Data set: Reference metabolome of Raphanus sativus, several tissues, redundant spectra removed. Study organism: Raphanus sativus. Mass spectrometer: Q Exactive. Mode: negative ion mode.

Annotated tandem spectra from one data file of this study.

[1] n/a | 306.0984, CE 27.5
dominant [> 50 %]:
116.0507 [C8H6N- (loss of C7H10O6)]	188.0719 [C11H10NO2- (loss of C4H6O4)]
intermediate [15–50 %]:
71.0139 [C3H3O2-]	128.0356 [C5H6NO3- (loss of C10H10O3)]	143.0464	158.0612 [C10H8NO- (loss of C5H8O5)]	214.0876 [C13H12NO2- (loss of C2H4O4)]
minor [≤ 15 %]:
99.0089 [C4H3O3-]	129.0195 [C5H5O4- (loss of C10H11NO2)]	172.0770 [C11H10NO- (loss of C4H6O5)]
Annotation?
Ion C15H16NO6-, likely [M-H]- of C15H17NO6; structure open. (p = 0.99).
Possible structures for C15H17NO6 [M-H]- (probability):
  44% O=C1OC(C(O)CO)C(O)C1(O)Cc1c[nH]c2ccccc12
  8% 4,5,6,7-tetrahydroxy-1-(1H-indol-2-yl)heptane-2,3-dione, O=C(Cc1cc2ccccc2[nH]1)C(=O)C(O)C(O)C(O)CO
  5% O=C(Cc1c[nH]c2ccccc12)C(=O)C(O)C(O)C(O)CO (in silico)
  43% something else

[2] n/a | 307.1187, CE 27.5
dominant [> 50 %]:
134.0375 [C8H6O2-•]
intermediate [15–50 %]:
135.0456 [C8H7O2- (loss of C8H12O4)]	307.1187 [precursor]
minor [≤ 15 %]:
97.0659 [C6H9O-]	133.0297	177.0194 [C9H5O4- (loss of C7H14O2)]	178.0273 [C9H6O4-•]	275.0925 [C15H15O5- (loss of CH4O)]
What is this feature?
Ion C16H19O6-, likely [M-H]- of C16H20O6; structure open. Class: Cinnamic acids and derivatives. (p = 0.98)

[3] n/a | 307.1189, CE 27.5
dominant [> 50 %]:
134.0375 [C8H6O2-•]	178.0272 [C9H6O4-•]
intermediate [15–50 %]:
133.0297 [C8H5O2- (loss of C8H14O4)]	177.0194 [C9H5O4- (loss of C7H14O2)]
minor [≤ 15 %]:
97.0660 [C6H9O-]	135.0458 [C8H7O2- (loss of C8H12O4)]	137.0245 [C7H5O3- (loss of C9H14O3)]	139.0401 [C7H7O3- (loss of C9H12O3)]	179.0342	275.0928 [C15H15O5- (loss of CH4O)]
What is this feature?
Ion C16H19O6-, likely [M-H]- of C16H20O6; structure open. Class: Cinnamic acids and derivatives. (p = 0.97)

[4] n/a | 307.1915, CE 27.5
dominant [> 50 %]:
209.1185 [C12H17O3- (loss of C6H10O)]	263.2017 [C17H27O2- (loss of CO2)]	289.1811 [C18H25O3- (loss of H2O)]	307.1915 [precursor]
intermediate [15–50 %]:
97.0660 [C6H9O-]	151.1129 [C10H15O- (loss of C8H12O3)]	155.1084 [C9H15O2- (loss of C9H12O2)]	165.1287 [C11H17O- (loss of C7H10O3)]	181.1235 [C11H17O2- (loss of C7H10O2)]	245.1914 [C17H25O- (loss of CH2O3)]
What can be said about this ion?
The ion is C18H27O4-. (p = 1.00)

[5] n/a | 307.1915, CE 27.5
dominant [> 50 %]:
289.1811 [C18H25O3- (loss of H2O)]	307.1913 [precursor]
intermediate [15–50 %]:
125.0972 [C8H13O- (loss of C10H14O3)]	163.1132 [C11H15O- (loss of C7H12O3)]	185.1183 [C10H17O3- (loss of C8H10O)]	191.1441 [C13H19O- (loss of C5H8O3)]	209.1184 [C12H17O3- (loss of C6H10O)]	245.1911 [C17H25O- (loss of CH2O3)]
minor [≤ 15 %]:
97.0656 [C6H9O-]	123.0454 [C7H7O2- (loss of C11H20O2)]
Best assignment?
The ion is C18H27O4-. (p = 1.00)

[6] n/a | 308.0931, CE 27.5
dominant [> 50 %]:
116.0507 [C8H6N- (loss of C10H8O4)]	135.0458 [C8H7O2- (loss of C10H7NO2)]	179.0352 [C9H7O4- (loss of C9H7N)]	308.0927 [precursor]
intermediate [15–50 %]:
134.0377 [C8H6O2-•]	147.0454 [C9H7O2- (loss of C9H7NO2)]	191.0353 [C10H7O4- (loss of C8H7N)]	248.0717 [C16H10NO2- (loss of C2H4O2)]	264.1030 [C17H14NO2- (loss of CO2)]
minor [≤ 15 %]:
262.0868
Best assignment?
The ion is C18H14NO4-. (p = 0.99)

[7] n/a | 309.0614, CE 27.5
dominant [> 50 %]:
134.0375 [C8H6O2-•]	193.0507 [C10H9O4- (*OC(=O)C=Cc1ccc(O)c(OC)c1)]
intermediate [15–50 %]:
71.0138 [C3H3O2-]
minor [≤ 15 %]:
115.0038 [C4H3O4- (*C(CC(=O)O)C(=O)O)]	117.0347 [C8H5O- (loss of C6H8O7)]	149.0610 [C9H9O2- (*C=Cc1ccc(O)c(OC)c1)]	178.0271	194.0540	309.0650 [precursor]
Identity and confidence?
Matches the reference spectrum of feruloyl malate. Formula C14H14O8, ion [M-H]-, structure OC(=O)C(CC(=O)O)OC(=O)C=Cc1ccc(O)c(OC)c1. Compound class: Phenylpropanoids and polyketides / Cinnamic acids and derivatives.

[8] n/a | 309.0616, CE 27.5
dominant [> 50 %]:
134.0375 [C8H6O2-•]	193.0507 [C10H9O4- (*OC(=O)C=Cc1ccc(O)c(OC)c1)]
intermediate [15–50 %]:
115.0038 [C4H3O4- (*C(CC(=O)O)C(=O)O)]	133.0145 [C4H5O5- (*OC(CC(=O)O)C(=O)O)]
minor [≤ 15 %]:
71.0139 [C3H3O2-]	117.0347 [C8H5O- (loss of C6H8O7)]	149.0607 [C9H9O2- (*C=Cc1ccc(O)c(OC)c1)]	194.0538
Annotation?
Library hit: feruloyl malate; C14H14O8; [M-H]-; COc1cc(C=CC(=O)OC(CC(=O)O)C(=O)O)ccc1O. Class: Phenylpropanoids and polyketides > Cinnamic acids and derivatives.

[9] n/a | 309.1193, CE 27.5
dominant [> 50 %]:
59.0138 [C2H3O2-]	71.0139 [C3H3O2-]	89.0245 [C3H5O3-]	134.0375 [C8H6O2-•]	193.0506 [C10H9O4- (loss of C2H12O5)]	309.1192 [precursor]
intermediate [15–50 %]:
101.0245 [C4H5O3-]	113.0246 [C5H5O3- (loss of C7H16O6)]	119.0351 [C4H7O4- (loss of C8H14O5)]
minor [≤ 15 %]:
85.0295 [C4H5O2-]
Which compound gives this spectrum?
Ion C12H21O9-, likely [M-H]- of C12H22O9; structure open. (p = 0.93)

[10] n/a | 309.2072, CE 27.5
dominant [> 50 %]:
197.1184 [C11H17O3- (loss of C7H12O)]
intermediate [15–50 %]:
111.0816 [C7H11O- (loss of C11H18O3)]	291.1967 [C18H27O3- (loss of H2O)]	309.2071 [precursor]
minor [≤ 15 %]:
169.1237 [C10H17O2- (loss of C8H12O2)]	198.1217	199.1339 [C11H19O3- (loss of C7H10O)]	211.1339 [C12H19O3- (loss of C6H10O)]	227.1284	263.2025 [C17H27O2- (loss of CH2O2)]
What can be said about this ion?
The ion is C18H29O4-. (p = 1.00)

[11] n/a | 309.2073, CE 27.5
dominant [> 50 %]:
197.1184 [C11H17O3- (loss of C7H12O)]	291.1967 [C18H27O3- (loss of H2O)]	309.2072 [precursor]
intermediate [15–50 %]:
111.0817 [C7H11O- (loss of C11H18O3)]	171.1025 [C9H15O3- (loss of C9H14O)]	211.1340 [C12H19O3- (loss of C6H10O)]
minor [≤ 15 %]:
97.0295 [C5H5O2-]	137.0972 [C9H13O- (loss of C9H16O3)]	221.1541	263.2011
Which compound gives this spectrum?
The ion is C18H29O4-. (p = 1.00)

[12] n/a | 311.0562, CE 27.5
dominant [> 50 %]:
311.0563 [precursor]
intermediate [15–50 %]:
208.0530 [C14H8O2-•]	224.0479 [C14H8O3-•]	252.0428 [C15H8O4-•]
minor [≤ 15 %]:
65.0033 [C4HO-]	167.0504 [C12H7O- (loss of C5H4O5)]	196.0531 [C13H8O2-•]	268.0381 [C15H8O5-•]	283.0614 [C16H11O5- (loss of CO)]	296.0325
Identity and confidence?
The ion is C17H11O6-. (p = 1.00)

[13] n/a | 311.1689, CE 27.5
dominant [> 50 %]:
183.0121 [C8H7O3S- (loss of C9H20)]	311.1687 [precursor]
minor [≤ 15 %]:
184.0194	197.0283 [C9H9O3S- (loss of C8H18)]	216.0100
What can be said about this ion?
Ion C17H27O3S-, likely [M-H]- of C17H28O3S; structure open. Class: Benzene and substituted derivatives. (p = 0.99).
Possible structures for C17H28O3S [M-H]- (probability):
  13% 4-undecan-3-ylbenzenesulfonic acid, CCCCCCCCC(CC)c1ccc(S(=O)(=O)O)cc1
  11% 4-undecan-6-ylbenzenesulfonic acid, CCCCCC(CCCCC)c1ccc(S(=O)(=O)O)cc1
  7% C11-LAS, CCCCCCC(CCCC)c1ccc(S(=O)(=O)O)cc1
  7% 4-undecan-2-ylbenzenesulfonic acid, CCCCCCCCCC(C)c1ccc(S(=O)(=O)O)cc1
  62% something else

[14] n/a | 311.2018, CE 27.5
dominant [> 50 %]:
149.0972 [C10H13O- (loss of C11H14O)]	311.2021 [precursor]
minor [≤ 15 %]:
150.1006	183.0120
What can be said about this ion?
Ion C21H27O2-, likely [M-H]- of C21H28O2; structure open. Class: Benzene and substituted derivatives. (p = 1.00).
Possible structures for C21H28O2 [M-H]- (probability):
  13% 4-tert-butyl-2-[(5-tert-butyl-2-hydroxyphenyl)methyl]phenol, CC(C)(C)c1ccc(O)c(Cc2cc(C(C)(C)C)ccc2O)c1
  9% Cc1ccc(C(C)C)c(O)c1Cc1c(C)ccc(C(C)C)c1O
  5% 2-tert-butyl-6-[(3-tert-butyl-2-hydroxyphenyl)methyl]phenol, CC(C)(C)c1cccc(Cc2cccc(C(C)(C)C)c2O)c1O
  4% 4-butan-2-yl-2-[(5-butan-2-yl-2-hydroxyphenyl)methyl]phenol, CCC(C)c1ccc(O)c(Cc2cc(C(C)CC)ccc2O)c1
  3% Cc1cc(Cc2cc(C)c(C(C)C)cc2O)c(O)cc1C(C)C
  66% something else

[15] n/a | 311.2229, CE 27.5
dominant [> 50 %]:
213.1497 [C12H21O3- (loss of C6H10O)]	293.2123 [C18H29O3- (loss of H2O)]	311.2230 [precursor]
intermediate [15–50 %]:
197.1183 [C11H17O3- (loss of C7H14O)]	211.1340 [C12H19O3- (loss of C6H12O)]
minor [≤ 15 %]:
57.0345 [C3H5O-]	59.0138 [C2H3O2-]	113.0972 [C7H13O- (loss of C11H18O3)]	129.0925 [C7H13O2- (loss of C11H18O2)]	294.2156
Which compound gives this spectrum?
The ion is C18H31O4-. (p = 1.00)

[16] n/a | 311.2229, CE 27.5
dominant [> 50 %]:
311.2230 [precursor]
minor [≤ 15 %]:
59.0137 [C2H3O2-]	113.0973 [C7H13O- (loss of C11H18O3)]	115.0767 [C6H11O2- (loss of C12H20O2)]	167.1442 [C11H19O- (loss of C7H12O3)]	183.1391 [C11H19O2- (loss of C7H12O2)]	195.1391 [C12H19O2- (loss of C6H12O2)]	211.1334	213.1500 [C12H21O3- (loss of C6H10O)]	293.2126 [C18H29O3- (loss of H2O)]
What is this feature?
The ion is C18H31O4-. Class: Fatty Acyls. (p = 1.00)

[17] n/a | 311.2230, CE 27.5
dominant [> 50 %]:
311.2229 [precursor]
intermediate [15–50 %]:
211.1340 [C12H19O3- (loss of C6H12O)]	293.2124 [C18H29O3- (loss of H2O)]
minor [≤ 15 %]:
129.0922 [C7H13O2- (loss of C11H18O2)]	169.1237 [C10H17O2- (loss of C8H14O2)]	171.1032 [C9H15O3- (loss of C9H16O)]	181.1235 [C11H17O2- (loss of C7H14O2)]	193.1229	197.1185 [C11H17O3- (loss of C7H14O)]	199.1341 [C11H19O3- (loss of C7H12O)]
Which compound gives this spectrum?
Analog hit: FA 18:2;O | [M-H]- | delta +15.9949 | +O. (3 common, 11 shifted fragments) Likely C18H32O4, observed as [M-H]-. The formula is firmer than the structure.

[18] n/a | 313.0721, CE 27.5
dominant [> 50 %]:
121.0296 [C7H5O2- (loss of C10H8O4)]
intermediate [15–50 %]:
313.0719 [precursor]
minor [≤ 15 %]:
122.0330	181.0659 [C13H9O- (loss of C4H4O5)]	225.0559 [C14H9O3- (loss of C3H4O3)]
Which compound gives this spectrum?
Ion C17H13O6-, likely [M-H]- of C17H14O6; structure open. (p = 0.98)

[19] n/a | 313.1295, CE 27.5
dominant [> 50 %]:
71.0139 [C3H3O2-]	197.1184 [C11H17O3- (loss of C4H4O4)]
intermediate [15–50 %]:
71.0503 [C4H7O-]	115.0038 [C4H3O4- (loss of C11H18O3)]	153.1287 [C10H17O- (loss of C5H4O6)]
minor [≤ 15 %]:
59.0138	122.0612	134.0613	198.1221
Identity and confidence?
The ion is C15H21O7-. (p = 0.99)

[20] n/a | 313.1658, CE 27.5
dominant [> 50 %]:
269.1758 [C15H25O4- (loss of CO2)]
intermediate [15–50 %]:
313.1652 [precursor]
minor [≤ 15 %]:
116.0506	130.0272	132.0457	143.0713 [C7H11O3- (loss of C9H14O3)]	195.1391 [C12H19O2- (loss of C4H6O4)]	197.1183 [C11H17O3- (loss of C5H8O3)]	251.1654 [C15H23O3- (loss of CH2O3)]	270.1800
Which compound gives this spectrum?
Ion C16H25O6-, likely [M-H]- of C16H26O6; structure open. (p = 0.95)

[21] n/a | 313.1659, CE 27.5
dominant [> 50 %]:
195.1390 [C12H19O2- (loss of C4H6O4)]
intermediate [15–50 %]:
121.0295 [C7H5O2- (loss of C9H20O4)]	177.1285 [C12H17O- (loss of C4H8O5)]	239.1290 [C13H19O4- (loss of C3H6O2)]	313.1658 [precursor]
minor [≤ 15 %]:
59.0138 [C2H3O2-]	61.9882	196.1424	221.1183 [C13H17O3- (loss of C3H8O3)]	269.1295
What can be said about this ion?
The ion is C16H25O6-. (p = 1.00)

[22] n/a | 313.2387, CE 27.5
dominant [> 50 %]:
313.2385 [precursor]
intermediate [15–50 %]:
99.0816 [C6H11O-]	129.0922 [C7H13O2- (loss of C11H20O2)]	183.1390 [C11H19O2- (loss of C7H14O2)]
minor [≤ 15 %]:
58.0058	127.0768 [C7H11O2- (loss of C11H22O2)]	184.1430	195.1388 [C12H19O2- (loss of C6H14O2)]	277.2175 [C18H29O2- (loss of 2 H2O)]	295.2277 [C18H31O3- (loss of H2O)]
Annotation?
C18H34O4, seen as [M-H]-: FA 18:1;O2. Compound class: fatty acid.

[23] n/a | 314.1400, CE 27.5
dominant [> 50 %]:
210.1289 [C15H16N- (loss of C3H4O4)]	238.1238 [C16H16NO- (loss of C2H4O3)]
intermediate [15–50 %]:
170.0977 [C12H12N- (loss of C6H8O4)]	194.0976 [C14H12N- (loss of C4H8O4)]	300.0279	314.1398 [precursor]
minor [≤ 15 %]:
209.0842	220.1122	242.1548 [C16H20NO- (loss of C2O3)]	282.1139 [C17H16NO3- (loss of CH4O)]
Identity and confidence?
Ion C18H20NO4-, likely [M-H]- of C18H21NO4; structure open. (p = 0.96)

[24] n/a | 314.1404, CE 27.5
dominant [> 50 %]:
210.1289 [C15H16N- (loss of C3H4O4)]	238.1238 [C16H16NO- (loss of C2H4O3)]
intermediate [15–50 %]:
170.0977 [C12H12N- (loss of C6H8O4)]	194.0978 [C14H12N- (loss of C4H8O4)]	282.1135 [C17H16NO3- (loss of CH4O)]	300.0276
minor [≤ 15 %]:
211.1322	220.1131 [C16H14N- (loss of C2H6O4)]	242.1552 [C16H20NO- (loss of C2O3)]	314.1416 [precursor]
What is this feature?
Ion C18H20NO4-, likely [M-H]- of C18H21NO4; structure open. (p = 0.96)

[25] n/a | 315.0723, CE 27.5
dominant [> 50 %]:
108.0218 [C6H4O2-•]	152.0116 [C7H4O4-•]	315.0723 [precursor]
intermediate [15–50 %]:
109.0298 [C6H5O2-]	153.0195 [C7H5O4- (loss of C6H10O5)]
Which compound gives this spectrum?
Ion C13H15O9-, likely [M-H]- of C13H16O9; structure open. Class: Organooxygen compounds. (p = 1.00).
Possible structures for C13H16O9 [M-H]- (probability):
  15% gentisic acid 5-O-beta-glucoside, O=C(O)c1cc(OC2OC(CO)C(O)C(O)C2O)ccc1O
  4% Protocatechuic acid 4-O-beta-glucoside, O=C(O)c1ccc(OC2OC(CO)C(O)C(O)C2O)c(O)c1
  3% 2,3-dihydroxybenzoic acid 3-O-glucoside, O=C(O)c1cccc(OC2OC(CO)C(O)C(O)C2O)c1O
  3% 2,5-dihydroxybenzoic acid 2-O-glucoside, O=C(O)c1cc(O)ccc1OC1OC(CO)C(O)C(O)C1O
  75% something else

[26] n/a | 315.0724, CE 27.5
dominant [> 50 %]:
108.0218 [C6H4O2-•]	152.0116 [C7H4O4-•]	315.0722 [precursor]
intermediate [15–50 %]:
109.0297 [C6H5O2-]	153.0195 [C7H5O4- (loss of C6H10O5)]
Best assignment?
Ion C13H15O9-, likely [M-H]- of C13H16O9; structure open. Class: Organooxygen compounds. (p = 1.00).
Possible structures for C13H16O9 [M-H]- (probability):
  15% gentisic acid 5-O-beta-glucoside, O=C(O)c1cc(OC2OC(CO)C(O)C(O)C2O)ccc1O
  4% Protocatechuic acid 4-O-beta-glucoside, O=C(O)c1ccc(OC2OC(CO)C(O)C(O)C2O)c(O)c1
  3% 2,3-dihydroxybenzoic acid 3-O-glucoside, O=C(O)c1cccc(OC2OC(CO)C(O)C(O)C2O)c1O
  3% 2,5-dihydroxybenzoic acid 2-O-glucoside, O=C(O)c1cc(O)ccc1OC1OC(CO)C(O)C(O)C1O
  75% something else

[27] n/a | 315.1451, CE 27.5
dominant [> 50 %]:
197.1183 [C11H17O3- (loss of C4H6O4)]
intermediate [15–50 %]:
241.1080 [C12H17O5- (loss of C3H6O2)]	315.1449 [precursor]
minor [≤ 15 %]:
69.0345	179.1078 [C11H15O2- (loss of C4H8O5)]	198.1219	300.0274
What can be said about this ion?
The ion is C15H23O7-. (p = 1.00)

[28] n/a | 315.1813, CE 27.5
dominant [> 50 %]:
315.1812 [precursor]
intermediate [15–50 %]:
183.1028 [C10H15O3- (loss of C6H12O3)]	201.1132 [C10H17O4- (loss of C6H10O2)]
minor [≤ 15 %]:
59.0139 [C2H3O2-]	84.0218	95.0503 [C6H7O-]	97.0659 [C6H9O-]	143.0713 [C7H11O3- (loss of C9H16O3)]	209.1184 [C12H17O3- (loss of C4H10O3)]	297.1707 [C16H25O5- (loss of H2O)]
Best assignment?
Ion C16H27O6-, likely [M-H]- of C16H28O6; structure open. Class: Fatty Acyls. (p = 0.97)

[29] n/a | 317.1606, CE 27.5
dominant [> 50 %]:
181.1236 [C11H17O2- (loss of C4H8O5)]	225.1131 [C12H17O4- (loss of C3H8O3)]	243.1237 [C12H19O5- (loss of C3H6O2)]	317.1609 [precursor]
intermediate [15–50 %]:
71.0139 [C3H3O2-]	99.0088 [C4H3O3-]	163.1128 [C11H15O- (loss of C4H10O6)]	199.1340 [C11H19O3- (loss of C4H6O4)]	207.1027 [C12H15O3- (loss of C3H10O4)]
minor [≤ 15 %]:
125.0973 [C8H13O- (loss of C7H12O6)]
Annotation?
The ion is C15H25O7-. (p = 1.00)

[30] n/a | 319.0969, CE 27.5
dominant [> 50 %]:
102.0562 [C4H8NO2-]	128.0355 [C5H6NO3- (loss of C7H13NO3S)]	190.0546 [C7H12NO3S- (loss of C5H7NO3)]	241.0654 [C10H13N2O3S- (loss of C2H6O3)]	319.0967 [precursor]
intermediate [15–50 %]:
59.0140 [C2H3O2-]	84.0454 [C4H6NO-]	146.0460 [C5H8NO4- (loss of C7H11NO2S)]	275.1072 [C11H19N2O4S- (loss of CO2)]
minor [≤ 15 %]:
172.0440 [C7H10NO2S- (loss of C5H9NO4)]
Which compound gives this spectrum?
The ion is C12H19N2O6S-. Class: Carboxylic acids and derivatives. (p = 1.00)
